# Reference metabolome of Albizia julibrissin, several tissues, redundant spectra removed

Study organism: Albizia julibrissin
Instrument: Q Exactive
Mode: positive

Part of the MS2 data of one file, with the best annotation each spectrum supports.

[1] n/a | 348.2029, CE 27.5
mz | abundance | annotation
348.203 | 0.362 | precursor
330.192 | 0.077 | C17H24N5O2+ loss of H2O
137.046 | 0.027 | 
136.062 | 1.000 | C5H6N5+
119.036 | 0.024 | 
81.071 | 0.020 | 
ID: Likely formula C17H25N5O3 ([M+H]+, ion C17H26N5O3+).
Chance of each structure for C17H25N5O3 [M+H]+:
  O=C(O)CCCCCCCCCCC(=O)Nc1ncnc2nc[nH]c12 (in silico) (0.16)
  other (0.84)

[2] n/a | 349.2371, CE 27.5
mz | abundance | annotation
275.201 | 1.000 | C18H27O2+ loss of C3H6O2
107.086 | 0.316 | C8H11+
105.070 | 0.456 | C8H9+
95.086 | 0.311 | C7H11+
93.070 | 0.476 | C7H9+
91.055 | 0.391 | C7H7+
81.071 | 0.571 | C6H9+
79.055 | 0.444 | C6H7+
69.071 | 0.358 | C5H9+
67.055 | 0.500 | C5H7+
ID: Ion formula C21H33O4+; adduct and structure open.
Chance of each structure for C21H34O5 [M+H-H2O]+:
  CCC=CCC1C(=O)C=CC1CCCCCCCC(=O)OCC(O)CO (0.38)
  other (0.62)

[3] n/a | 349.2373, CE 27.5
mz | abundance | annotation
275.201 | 0.725 | C18H27O2+ loss of C3H6O2
133.101 | 0.565 | C10H13+
119.086 | 0.590 | C9H11+
105.070 | 0.764 | C8H9+
95.086 | 0.499 | C7H11+
93.070 | 0.667 | C7H9+
91.055 | 0.815 | C7H7+
81.071 | 0.737 | C6H9+
79.055 | 0.710 | C6H7+
67.055 | 1.000 | C5H7+
ID: Ion formula C21H33O4+; adduct and structure open.
Chance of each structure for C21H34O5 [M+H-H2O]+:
  CCC=CCC1C(=O)C=CC1CCCCCCCC(=O)OCC(O)CO (0.38)
  other (0.62)

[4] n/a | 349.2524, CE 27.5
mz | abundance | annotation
145.101 | 0.702 | C11H13+
131.086 | 0.594 | C10H11+
121.101 | 0.762 | C9H13+
119.086 | 0.982 | C9H11+
107.086 | 0.735 | C8H11+
105.070 | 1.000 | C8H9+
95.086 | 0.691 | C7H11+
93.070 | 0.815 | C7H9+
91.055 | 0.689 | C7H7+
81.071 | 0.776 | C6H9+
ID: Ion formula C25H33O+; adduct and structure open.
Chance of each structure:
  CC(C=O)=CC=CC=C(C)C=CC=C(C)C=CC1C(C)=CC(O)CC1(C)C as [M+H-H2O]+ (0.09)
  CC(C=O)=CC=CC=C(C)C=CC=C(C)C=CC1C(C)=CC=CC1(C)C as [M+H]+ (in silico) (0.04)
  CC(C)=CC=CC(C)=CC=CC(C)=CC=CC=C(C)C=CC=C(C)C=O as [M+H]+ (in silico) (0.03)
  other (0.84)

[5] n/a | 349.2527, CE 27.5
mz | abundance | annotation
179.143 | 0.631 | C12H19O+ loss of C13H14
123.081 | 0.567 | C8H11O+
121.101 | 0.712 | C9H13+
119.086 | 0.848 | C9H11+
107.086 | 0.630 | C8H11+
105.070 | 1.000 | C8H9+
93.070 | 0.733 | C7H9+
91.055 | 0.647 | C7H7+
81.071 | 0.697 | C6H9+
67.055 | 0.620 | C5H7+
ID: Ion formula C25H33O+; adduct and structure open.
Chance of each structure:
  CC(C=O)=CC=CC=C(C)C=CC=C(C)C=CC1C(C)=CC(O)CC1(C)C as [M+H-H2O]+ (0.09)
  CC(C=O)=CC=CC=C(C)C=CC=C(C)C=CC1C(C)=CC=CC1(C)C as [M+H]+ (in silico) (0.04)
  CC(C)=CC=CC(C)=CC=CC(C)=CC=CC=C(C)C=CC=C(C)C=O as [M+H]+ (in silico) (0.03)
  other (0.84)

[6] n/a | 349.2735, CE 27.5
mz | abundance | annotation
349.274 | 0.694 | precursor
179.143 | 1.000 | C12H19O+ loss of C10H18O2
123.081 | 0.288 | C8H11O+
119.086 | 0.040 | C9H11+
109.065 | 0.209 | C7H9O+
105.070 | 0.040 | C8H9+
95.086 | 0.074 | C7H11+
81.071 | 0.060 | C6H9+
67.055 | 0.038 | 
57.071 | 0.054 | C4H9+
ID: Ion formula C22H37O3+; adduct and structure open. Likely class: Fatty Acyls.

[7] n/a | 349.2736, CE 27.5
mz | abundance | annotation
349.274 | 1.000 | precursor
293.211 | 0.203 | 
179.143 | 0.149 | C12H19O+ loss of C10H18O2
135.080 | 0.056 | C9H11O+
123.081 | 0.733 | C8H11O+
109.065 | 0.130 | C7H9O+
95.086 | 0.086 | C7H11+
81.071 | 0.090 | C6H9+
69.071 | 0.101 | C5H9+
55.055 | 0.060 | C4H7+
ID: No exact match. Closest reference: FA 20:2;O ([M+H-H2O]+ 307.2632), shifted by +42.0106 (+C2H2O). That gives C22H37O3+. The link is tentative.

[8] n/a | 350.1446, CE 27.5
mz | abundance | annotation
188.092 | 1.000 | C8H14NO4+ loss of C6H10O5
170.081 | 0.486 | C8H12NO3+ loss of C6H12O6
152.071 | 0.478 | C8H10NO2+ loss of C6H14O7
142.086 | 0.080 | C7H12NO2+
124.076 | 0.375 | C7H10NO+
110.060 | 0.414 | C6H8NO+
96.081 | 0.197 | C6H10N+
85.029 | 0.154 | C4H5O2+
82.066 | 0.085 | C5H8N+
55.019 | 0.162 | C3H3O+
ID: Ion formula C14H24NO9+; adduct and structure open.

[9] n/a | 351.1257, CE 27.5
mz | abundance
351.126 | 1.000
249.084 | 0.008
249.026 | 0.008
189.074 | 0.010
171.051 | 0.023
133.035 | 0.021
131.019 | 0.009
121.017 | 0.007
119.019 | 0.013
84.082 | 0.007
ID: Unassigned.

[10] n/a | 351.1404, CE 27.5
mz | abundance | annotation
351.141 | 0.417 | precursor
288.109 | 0.301 | C13H22NO2S2+ loss of CH5NO2
270.098 | 0.043 | C13H20NOS2+ loss of CH7NO3
205.036 | 0.055 | C8H13O2S2+ loss of C6H14N2O2
177.040 | 0.151 | C7H13OS2+ loss of C7H14N2O3
130.086 | 0.057 | C6H12NO2+
101.042 | 0.226 | C5H9S+
84.081 | 1.000 | C5H10N+
82.066 | 0.044 | C5H8N+
70.066 | 0.036 | 
ID: Likely formula C14H26N2O4S2 ([M+H]+, ion C14H27N2O4S2+).

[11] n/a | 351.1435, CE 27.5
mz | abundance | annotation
333.133 | 1.000 | C18H21O6+ loss of H2O
315.123 | 0.252 | C18H19O5+ loss of 2 H2O
287.127 | 0.125 | C17H19O4+ loss of CH2O2 + H2O
269.117 | 0.123 | C17H17O3+ loss of CH6O4
221.044 | 0.143 | C11H9O5+ loss of C7H14O2
105.070 | 0.149 | C8H9+
91.055 | 0.227 | C7H7+
81.071 | 0.167 | C6H9+
79.055 | 0.180 | C6H7+
67.055 | 0.177 | C5H7+
ID: Likely formula C18H22O7 ([M+H]+, ion C18H23O7+).

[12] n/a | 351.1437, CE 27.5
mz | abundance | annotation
333.133 | 1.000 | C18H21O6+ loss of H2O
315.122 | 0.226 | C18H19O5+ loss of 2 H2O
221.045 | 0.116 | C11H9O5+ loss of C7H14O2
175.039 | 0.128 | C10H7O3+ loss of C8H16O4
147.044 | 0.116 | C9H7O2+
105.070 | 0.128 | C8H9+
93.070 | 0.113 | C7H9+
91.055 | 0.210 | C7H7+
81.070 | 0.155 | C6H9+
79.055 | 0.153 | C6H7+
ID: Likely formula C18H22O7 ([M+H]+, ion C18H23O7+).

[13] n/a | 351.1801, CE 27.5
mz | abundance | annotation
351.181 | 0.257 | precursor
175.148 | 1.000 | C13H19+ loss of C6H8O6
161.132 | 0.192 | C12H17+ loss of C7H10O6
147.117 | 0.382 | C11H15+
133.101 | 0.885 | C10H13+
121.101 | 0.232 | C9H13+
119.086 | 0.771 | C9H11+
105.070 | 0.337 | C8H9+
81.071 | 0.232 | C6H9+
69.071 | 0.193 | C5H9+
ID: Ion formula C19H27O6+; adduct and structure open.

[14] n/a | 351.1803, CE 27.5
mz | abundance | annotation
175.148 | 1.000 | C13H19+ loss of C6H8O6
161.133 | 0.206 | C12H17+ loss of C7H10O6
147.117 | 0.313 | C11H15+
133.101 | 0.840 | C10H13+
121.101 | 0.257 | C9H13+
119.086 | 0.843 | C9H11+
105.070 | 0.345 | C8H9+
91.055 | 0.217 | C7H7+
83.050 | 0.179 | C5H7O+
69.071 | 0.176 | C5H9+
ID: Ion formula C19H27O6+; adduct and structure open.

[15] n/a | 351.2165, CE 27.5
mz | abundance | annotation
277.180 | 0.280 | C17H25O3+ loss of C3H6O2
137.060 | 1.000 | C8H9O2+
111.044 | 0.148 | C6H7O2+
109.065 | 0.161 | C7H9O+
105.070 | 0.127 | C8H9+
95.086 | 0.170 | C7H11+
93.070 | 0.172 | C7H9+
81.071 | 0.477 | C6H9+
79.055 | 0.184 | C6H7+
67.055 | 0.151 | C5H7+
ID: Ion formula C20H31O5+; adduct and structure open.

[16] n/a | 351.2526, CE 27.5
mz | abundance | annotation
179.143 | 1.000 | C12H19O+ loss of C9H16O3
107.086 | 0.355 | C8H11+
99.081 | 0.356 | C6H11O+
95.086 | 0.468 | C7H11+
93.070 | 0.709 | C7H9+
91.055 | 0.382 | C7H7+
81.071 | 0.595 | C6H9+
79.055 | 0.523 | C6H7+
71.086 | 0.570 | C5H11+
67.055 | 0.596 | C5H7+
ID: Ion formula C21H35O4+; adduct and structure open.

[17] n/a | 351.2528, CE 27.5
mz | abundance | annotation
165.127 | 0.688 | C11H17O+ loss of C10H18O3
113.096 | 1.000 | C7H13O+
105.070 | 0.404 | C8H9+
95.086 | 0.542 | C7H11+
93.070 | 0.501 | C7H9+
91.055 | 0.524 | C7H7+
85.102 | 0.810 | C6H13+
81.071 | 0.541 | C6H9+
79.055 | 0.476 | C6H7+
67.055 | 0.591 | C5H7+
ID: Ion formula C21H35O4+; adduct and structure open.

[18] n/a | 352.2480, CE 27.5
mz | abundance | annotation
352.250 | 0.681 | precursor
292.227 | 1.000 | C18H30NO2+ loss of C2H4O2
275.200 | 0.467 | C18H27O2+ loss of C2H7NO2
107.086 | 0.420 | C8H11+
105.070 | 0.430 | C8H9+
93.070 | 0.430 | C7H9+
81.071 | 0.478 | C6H9+
80.050 | 0.408 | C5H6N+
79.055 | 0.536 | C6H7+
67.055 | 0.563 | C5H7+
ID: Ion formula C20H34NO4+; adduct and structure open.

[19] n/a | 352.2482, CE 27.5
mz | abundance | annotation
352.250 | 0.625 | precursor
292.227 | 1.000 | C18H30NO2+ loss of C2H4O2
275.201 | 0.405 | C18H27O2+ loss of C2H7NO2
105.070 | 0.403 | C8H9+
93.070 | 0.461 | C7H9+
91.055 | 0.450 | C7H7+
81.071 | 0.515 | C6H9+
80.050 | 0.430 | C5H6N+
69.071 | 0.405 | C5H9+
67.055 | 0.572 | C5H7+
ID: Ion formula C20H34NO4+; adduct and structure open.

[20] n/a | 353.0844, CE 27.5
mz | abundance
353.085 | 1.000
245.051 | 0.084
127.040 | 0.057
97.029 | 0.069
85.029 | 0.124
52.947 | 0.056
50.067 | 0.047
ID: Unknown.
